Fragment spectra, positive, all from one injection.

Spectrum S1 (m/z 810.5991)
184.072, 100 / 146.982, 27 C2H5NaO4P+
810.601, 11 precursor / 751.523, 11 C41H77NaO8P+
627.531, 11 / 605.550, 8
628.541, 5 / 185.078, 5 C7H14NaO4+
752.539, 4 / 207.993, 4
750.578, 4 / 629.537, 4
124.992, 3 / 606.543, 3
Result: Composition C44H86NNaO8P+; not identified further. Likely class: Glycerophospholipids. Elutes at 7.5 min.

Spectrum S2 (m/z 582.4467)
582.447, 100 precursor / 298.175, 23 C17H25NNaO2+
276.196, 8 C17H26NO2+ / 580.419, 7
299.180, 3 / 276.148, 2
277.204, 1 / 283.269, 1
149.099, 1 / 184.888, 1
299.144, 1 / 200.954, 1
135.005, 1 / 300.182, 1
Result: C35H61NNaO4+; most likely C35H61NO4 as [M+Na]+. No structure assigned. Elutes at 9.0 min.

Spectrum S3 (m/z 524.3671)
184.072, 100 C5H15NO4P+ / 341.303, 23 C21H41O3+
104.105, 11 C5H14NO+ / 173.024, 9
354.297, 8 C21H40NO3+ / 185.077, 5
124.999, 5 C2H6O4P+ / 155.010, 4 C3H8O5P+
342.302, 4 C20H40NO3+ / 184.027, 4
256.158, 3 / 129.055, 3
390.037, 3 / 524.375, 3 precursor
258.110, 3 / 242.044, 3
111.122, 3
Result: LPC 18:0, C26H54NO7P, [M+H]+; lysophosphatidylcholine by its class-specific fragments. Elutes at 7.0 min.

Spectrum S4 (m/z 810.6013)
184.073, 100 / 146.982, 37 C2H5NaO4P+
810.591, 13 precursor / 627.532, 11
751.523, 10 C41H77NaO8P+ / 605.539, 10
628.545, 6 / 185.075, 4
164.994, 4 / 628.511, 3
208.001, 3 / 752.526, 3
467.267, 3 / 752.494, 3
626.561, 3 / 124.997, 3
147.991, 2 / 753.469, 2
606.552, 2
Result: Composition C44H86NNaO8P+; not identified further. Likely class: Glycerophospholipids. Elutes at 7.3 min.

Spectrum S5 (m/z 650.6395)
264.266, 100 C18H34N+ / 265.265, 12
282.275, 12 / 252.264, 8
226.956, 6 / 216.921, 4
135.000, 4 / 218.922, 4
368.392, 3 / 200.952, 3
176.070, 3 / 266.268, 3
253.270, 3 / 158.962, 3
648.404, 2 / 176.034, 2
283.265, 2 / 447.906, 2
Result: Cer 18:1;O2/24:0, C42H83NO3, [M+H]+; ceramide by its class-specific fragments. Elutes at 9.7 min.

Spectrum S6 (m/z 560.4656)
276.195, 100 C17H26NO2+ / 121.063, 26 C8H9O+
294.201, 26 / 277.198, 24
208.169, 13 C13H22NO+ / 191.144, 9
149.092, 7 / 135.080, 7 C9H11O+
295.210, 6 / 158.967, 4
226.945, 4 / 200.949, 3
216.923, 3 / 191.111, 3
192.144, 2 / 121.034, 2
209.179, 2
Result: Composition C35H62NO4+; not identified further. This ion alone may not settle the call. Elutes at 9.1 min.

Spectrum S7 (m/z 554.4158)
554.415, 100 precursor / 298.177, 20
276.195, 10 / 299.180, 4
277.198, 2 / 121.066, 1 C8H9O+
149.096, 1
Result: C33H57NNaO4+; most likely C33H57NO4 as [M+Na]+. No structure assigned. Elutes at 8.7 min.

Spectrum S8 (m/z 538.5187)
264.269, 100 C18H34N+ / 265.268, 25
252.265, 16 C17H34N+ / 200.952, 15
282.278, 12 C18H36NO+ / 236.231, 6
158.961, 5 / 216.924, 5
226.957, 5 / 252.223, 4
264.188, 3 / 196.867, 3
282.198, 3 / 283.263, 3
283.244, 3 / 159.995, 2
218.924, 2 / 280.263, 2
Result: ceramide; Cer 18:1;O2/16:0; C34H67NO3; [M+H]+. Elutes at 9.5 min.

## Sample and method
Source given for the study: animalia
Mass spectrometer: maXis
Preparation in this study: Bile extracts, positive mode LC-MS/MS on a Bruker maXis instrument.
Material: bile
Method: positive mode LC-MS/MS, maXis
Dataset: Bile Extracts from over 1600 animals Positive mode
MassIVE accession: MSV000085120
